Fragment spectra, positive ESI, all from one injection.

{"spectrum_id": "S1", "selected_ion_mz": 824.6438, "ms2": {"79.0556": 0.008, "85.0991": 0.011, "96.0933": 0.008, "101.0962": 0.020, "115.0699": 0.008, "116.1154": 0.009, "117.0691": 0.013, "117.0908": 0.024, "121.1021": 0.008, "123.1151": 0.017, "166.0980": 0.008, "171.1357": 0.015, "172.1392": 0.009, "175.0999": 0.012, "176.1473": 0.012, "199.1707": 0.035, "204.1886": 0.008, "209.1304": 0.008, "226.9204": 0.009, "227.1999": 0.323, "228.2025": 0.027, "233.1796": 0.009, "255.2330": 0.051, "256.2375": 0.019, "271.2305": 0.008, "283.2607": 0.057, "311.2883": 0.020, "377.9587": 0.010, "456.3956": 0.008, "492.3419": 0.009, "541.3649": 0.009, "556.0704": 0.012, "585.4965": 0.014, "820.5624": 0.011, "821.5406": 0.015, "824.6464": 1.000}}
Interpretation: Not annotated. Retention time: 7.4 min.

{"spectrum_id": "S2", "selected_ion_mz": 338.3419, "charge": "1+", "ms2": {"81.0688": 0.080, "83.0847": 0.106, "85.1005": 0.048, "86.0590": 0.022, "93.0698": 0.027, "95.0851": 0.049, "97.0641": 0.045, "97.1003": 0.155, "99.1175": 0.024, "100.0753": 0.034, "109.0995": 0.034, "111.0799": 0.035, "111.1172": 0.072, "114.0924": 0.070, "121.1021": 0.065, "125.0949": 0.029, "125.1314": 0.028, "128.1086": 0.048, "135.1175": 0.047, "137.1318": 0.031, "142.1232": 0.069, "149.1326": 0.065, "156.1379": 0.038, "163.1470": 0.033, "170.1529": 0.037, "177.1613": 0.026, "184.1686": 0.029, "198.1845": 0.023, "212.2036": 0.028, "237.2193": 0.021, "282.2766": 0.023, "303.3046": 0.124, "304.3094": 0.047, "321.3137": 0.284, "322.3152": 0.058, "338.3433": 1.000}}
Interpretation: Likely formula C22H43NO ([M+H]+, ion C22H44NO+). Confidence 0.97. Retention time: 7.5 min.
Peaks:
- 81.0688 = C6H9+
- 83.0847 = C6H11+
- 85.1005 = C6H13+
- 86.0590 = C4H8NO+
- 93.0698 = C7H9+
- 95.0851 = C7H11+
- 97.0641 = C6H9O+
- 97.1003 = C7H13+
- 99.1175 = C7H15+
- 100.0753 = C5H10NO+
- 111.0799 = C7H11O+
- 111.1172 = C8H15+
- 121.1021 = C9H13+
- 125.1314 = C9H17+
- 135.1175 = C10H15+
- 137.1318 = C10H17+
- 142.1232 = C8H16NO+ (C14H28 lost)
- 149.1326 = C11H17+ (C11H27NO lost)
- 156.1379 = C9H18NO+ (C13H26 lost)
- 163.1470 = C12H19+ (C10H25NO lost)
- 170.1529 = C10H20NO+ (C12H24 lost)
- 184.1686 = C11H22NO+ (C11H22 lost)
- 198.1845 = C12H24NO+ (C10H20 lost)
- 303.3046 = C22H39+ (H2O + NH3 lost)
- 321.3137 = C22H41O+ (NH3 lost)
- 338.3433 = precursor

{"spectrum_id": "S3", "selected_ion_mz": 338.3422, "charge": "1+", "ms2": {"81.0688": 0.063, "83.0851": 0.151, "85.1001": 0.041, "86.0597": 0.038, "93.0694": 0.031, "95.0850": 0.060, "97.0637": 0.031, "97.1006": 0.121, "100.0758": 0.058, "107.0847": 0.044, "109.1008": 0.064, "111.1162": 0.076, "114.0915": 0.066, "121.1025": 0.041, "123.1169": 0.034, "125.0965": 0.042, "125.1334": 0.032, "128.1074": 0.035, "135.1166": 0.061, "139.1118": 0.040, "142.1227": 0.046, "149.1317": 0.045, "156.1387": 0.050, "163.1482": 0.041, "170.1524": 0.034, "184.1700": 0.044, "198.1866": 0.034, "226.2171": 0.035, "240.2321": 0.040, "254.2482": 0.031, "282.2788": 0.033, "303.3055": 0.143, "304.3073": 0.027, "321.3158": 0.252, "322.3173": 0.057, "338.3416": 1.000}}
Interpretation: Lipid FA 22:1 amide (C22H43NO, [M+H]+), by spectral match. Retention time: 7.5 min.
Peaks:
- 81.0688 = C6H9+
- 83.0851 = C6H11+
- 85.1001 = C6H13+
- 86.0597 = C4H8NO+
- 93.0694 = C7H9+
- 95.0850 = C7H11+
- 97.0637 = C6H9O+
- 97.1006 = C7H13+
- 100.0758 = C5H10NO+
- 107.0847 = C8H11+
- 109.1008 = C8H13+
- 111.1162 = C8H15+
- 114.0915 = C6H12NO+
- 123.1169 = C9H15+
- 125.0965 = C8H13O+
- 125.1334 = C9H17+
- 128.1074 = C7H14NO+
- 135.1166 = C10H15+
- 139.1118 = C9H15O+ (C13H29N lost)
- 142.1227 = C8H16NO+ (C14H28 lost)
- 149.1317 = C11H17+ (C11H27NO lost)
- 156.1387 = C9H18NO+ (C13H26 lost)
- 163.1482 = C12H19+ (C10H25NO lost)
- 184.1700 = C11H22NO+ (C11H22 lost)
- 226.2171 = C14H28NO+ (C8H16 lost)
- 240.2321 = C15H30NO+ (C7H14 lost)
- 254.2482 = C16H32NO+ (C6H12 lost)
- 282.2788 = C18H36NO+ (C4H8 lost)
- 303.3055 = C22H39+ (H2O + NH3 lost)
- 321.3158 = C22H41O+ (NH3 lost)
- 338.3416 = precursor

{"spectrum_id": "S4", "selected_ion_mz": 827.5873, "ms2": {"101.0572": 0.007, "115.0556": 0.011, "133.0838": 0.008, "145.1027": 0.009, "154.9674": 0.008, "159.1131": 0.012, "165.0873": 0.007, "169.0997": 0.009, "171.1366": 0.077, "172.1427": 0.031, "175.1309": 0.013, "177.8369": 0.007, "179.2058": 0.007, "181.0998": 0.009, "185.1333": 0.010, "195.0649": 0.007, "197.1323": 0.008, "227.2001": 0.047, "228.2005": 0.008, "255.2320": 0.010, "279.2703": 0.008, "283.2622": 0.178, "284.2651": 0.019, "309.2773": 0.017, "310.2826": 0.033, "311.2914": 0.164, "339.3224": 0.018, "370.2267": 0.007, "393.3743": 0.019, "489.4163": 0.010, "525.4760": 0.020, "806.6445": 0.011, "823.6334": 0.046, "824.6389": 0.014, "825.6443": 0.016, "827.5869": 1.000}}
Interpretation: No confident match or formula. Retention time: 7.5 min.

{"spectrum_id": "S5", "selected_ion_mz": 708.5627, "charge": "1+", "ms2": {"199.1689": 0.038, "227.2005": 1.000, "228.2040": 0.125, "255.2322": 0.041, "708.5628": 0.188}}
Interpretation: Likely formula C38H74O10 ([M+NH4]+, ion C38H78NO10+). Confidence 0.95. Retention time: 7.6 min.
Structure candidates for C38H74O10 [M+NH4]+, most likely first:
- CCCCCCCCCCCC(=O)OCCOCCOCCOCCOCCOCCOCCOC(=O)CCCCCCCCCCC 0.48
- something else 0.52
Peaks:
- 227.2005 = C14H27O2+
- 255.2322 = C16H31O2+
- 708.5628 = precursor

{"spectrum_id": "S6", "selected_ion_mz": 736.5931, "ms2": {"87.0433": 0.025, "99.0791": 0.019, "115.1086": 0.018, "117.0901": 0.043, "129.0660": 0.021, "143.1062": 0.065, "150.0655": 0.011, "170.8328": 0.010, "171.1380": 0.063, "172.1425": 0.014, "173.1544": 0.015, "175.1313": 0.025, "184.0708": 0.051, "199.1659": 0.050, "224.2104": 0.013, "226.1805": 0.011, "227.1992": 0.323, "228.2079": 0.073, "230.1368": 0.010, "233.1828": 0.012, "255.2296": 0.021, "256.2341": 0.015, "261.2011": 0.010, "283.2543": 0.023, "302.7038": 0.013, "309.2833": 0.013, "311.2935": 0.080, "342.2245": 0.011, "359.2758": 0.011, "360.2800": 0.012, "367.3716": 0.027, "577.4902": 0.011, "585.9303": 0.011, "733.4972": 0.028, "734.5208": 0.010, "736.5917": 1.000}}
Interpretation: No annotation. Retention time: 7.6 min.

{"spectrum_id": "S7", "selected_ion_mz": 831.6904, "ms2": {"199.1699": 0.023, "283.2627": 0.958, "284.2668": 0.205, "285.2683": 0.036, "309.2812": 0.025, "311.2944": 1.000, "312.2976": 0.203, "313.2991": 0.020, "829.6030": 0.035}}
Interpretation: No annotation. Retention time: 8.0 min.

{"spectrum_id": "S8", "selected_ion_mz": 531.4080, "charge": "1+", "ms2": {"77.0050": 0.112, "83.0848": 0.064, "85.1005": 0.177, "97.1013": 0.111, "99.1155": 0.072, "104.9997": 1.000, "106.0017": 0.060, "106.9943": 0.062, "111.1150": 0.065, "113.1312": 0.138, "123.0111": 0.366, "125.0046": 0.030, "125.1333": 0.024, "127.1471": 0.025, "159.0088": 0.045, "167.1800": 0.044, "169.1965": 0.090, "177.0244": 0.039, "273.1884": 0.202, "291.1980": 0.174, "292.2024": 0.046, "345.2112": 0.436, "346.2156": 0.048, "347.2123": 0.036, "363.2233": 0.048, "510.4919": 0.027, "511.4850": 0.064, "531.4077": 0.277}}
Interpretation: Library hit: CCCCCCCCCCCCOC(=O)CCSCCC(=O)OCCCCCCC(O)CCCCC; C30H58O5S; [M+H]+. Chain, branch and double-bond positions are not determined. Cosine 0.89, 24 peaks. Retention time: 8.1 min.
Peaks:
- 77.0050 = C2H5OS+
- 83.0848 = C6H11+
- 85.1005 = C6H13+
- 97.1013 = C7H13+
- 104.9997 = C3H5O2S+
- 123.0111 = C3H7O3S+
- 125.1333 = C9H17+
- 127.1471 = C9H19+
- 167.1800 = C12H23+
- 273.1884 = C15H29O2S+
- 291.1980 = C15H31O3S+
- 345.2112 = C18H33O4S+ (C12H26O lost)
- 531.4077 = precursor

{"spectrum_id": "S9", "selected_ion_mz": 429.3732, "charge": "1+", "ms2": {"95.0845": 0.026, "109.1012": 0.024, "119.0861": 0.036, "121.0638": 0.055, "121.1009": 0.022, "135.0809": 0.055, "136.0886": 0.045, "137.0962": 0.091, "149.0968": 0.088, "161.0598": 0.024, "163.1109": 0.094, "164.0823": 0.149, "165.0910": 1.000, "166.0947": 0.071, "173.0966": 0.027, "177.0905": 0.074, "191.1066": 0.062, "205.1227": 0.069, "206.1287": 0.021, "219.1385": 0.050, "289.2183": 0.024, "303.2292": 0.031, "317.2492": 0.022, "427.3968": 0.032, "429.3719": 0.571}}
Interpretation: The ion is C29H49O2+. Likely class: Prenol lipids. Confidence 0.98. Retention time: 9.2 min.
Structure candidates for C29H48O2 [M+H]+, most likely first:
- C=C(C)CCCC(C)CCCC(C)CCCC1(C)CCc2c(C)c(O)c(C)c(C)c2O1 0.30
- Cc1c(C)c2c(c(C)c1O)CCC(C)(CCCC(C)CCCC(C)CCC1CC1C)O2 0.04
- C=C(C)C(CCC(C)CCCC(C)C)CCC1(C)CCc2c(C)c(O)c(C)c(C)c2O1 0.03
- something else 0.63
Peaks:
- 121.0638 = C8H9O+
- 135.0809 = C9H11O+
- 137.0962 = C9H13O+
- 149.0968 = C10H13O+
- 163.1109 = C11H15O+
- 164.0823 = C10H12O2+•
- 165.0910 = C10H13O2+
- 177.0905 = C11H13O2+
- 191.1066 = C12H15O2+
- 205.1227 = C13H17O2+
- 219.1385 = C14H19O2+
- 429.3719 = precursor

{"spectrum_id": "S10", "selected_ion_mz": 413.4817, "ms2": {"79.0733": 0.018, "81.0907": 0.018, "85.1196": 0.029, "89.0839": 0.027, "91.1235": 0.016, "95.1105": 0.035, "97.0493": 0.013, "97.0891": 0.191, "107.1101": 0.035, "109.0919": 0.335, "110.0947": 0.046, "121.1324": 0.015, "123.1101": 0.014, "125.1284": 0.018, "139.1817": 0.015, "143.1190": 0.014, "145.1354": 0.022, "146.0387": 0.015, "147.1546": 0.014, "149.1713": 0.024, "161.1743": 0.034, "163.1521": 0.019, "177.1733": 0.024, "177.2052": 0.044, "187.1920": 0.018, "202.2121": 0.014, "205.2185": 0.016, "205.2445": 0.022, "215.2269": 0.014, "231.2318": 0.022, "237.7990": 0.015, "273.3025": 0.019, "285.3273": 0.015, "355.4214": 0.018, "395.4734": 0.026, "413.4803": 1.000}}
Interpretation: Not annotated. Retention time: 9.3 min.

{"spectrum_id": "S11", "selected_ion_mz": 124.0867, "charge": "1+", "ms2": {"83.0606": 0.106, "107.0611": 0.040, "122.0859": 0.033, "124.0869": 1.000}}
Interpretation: The ion is C6H10N3+. Confidence 1.00. Retention time: 10.1 min.
Peaks:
- 83.0606 = C4H7N2+ (C2H3N lost)
- 107.0611 = C6H7N2+ (NH3 lost)
- 124.0869 = precursor

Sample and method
Organism or sample type: Homo sapiens
Mass spectrometer: maXis
Extract: 90% ethanol
Material: feces (swab extract)
Method: RP C18 LC-MS/MS positive, maXis qTOF
Dataset: AMG 500 antibiotics 09222016
Accession: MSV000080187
